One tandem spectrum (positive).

{"spectrum_id": 1, "charge_state": "1+", "parent_mz": 924.8014, "ions": [[67.0550,0.62,"C5H7+"],[69.0707,0.58,"C5H9+"],[81.0706,0.93,"C6H9+"],[83.0862,0.52,"C6H11+"],[93.0706,0.30,"C7H9+"],[95.0862,0.97,"C7H11+"],[97.1018,0.37,"C7H13+"],[105.0704,0.25,"C8H9+"],[107.0861,0.31,"C8H11+"],[109.1017,0.58,"C8H13+"],[119.0859,0.28,"C9H11+"],[121.1016,0.60,"C9H13+"],[123.1172,0.26,"C9H15+"],[133.1018,0.26,"C10H13+"],[135.1172,0.52,"C10H15+"],[149.1329,0.25,"C11H17+"],[237.2216,0.24,"C16H29O+"],[265.2533,0.25,"C18H33O+"],[315.2695,0.26,"C22H35O+"],[575.5053,1.00,"C37H67O4+"],[625.5203,0.72,"C41H69O4+"],[653.5511,0.58]]}
-> triacylglycerol; TG 56:6; C59H102O6; [M+NH4]+. Sum composition; the individual chains are not resolved. Elutes at 1175 s. Energy setting: 27.5.

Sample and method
Source: Homo sapiens
MS platform: Thermo Q Exactive Orbitrap
Study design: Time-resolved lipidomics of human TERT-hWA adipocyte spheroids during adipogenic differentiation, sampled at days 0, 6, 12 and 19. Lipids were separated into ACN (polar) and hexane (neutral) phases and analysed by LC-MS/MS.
Time: day 6
Strain: TERT-hWA
Treatment: adipogenic differentiation cocktail
Extract: hexane phase
Material: Adipocyte spheroids
Method: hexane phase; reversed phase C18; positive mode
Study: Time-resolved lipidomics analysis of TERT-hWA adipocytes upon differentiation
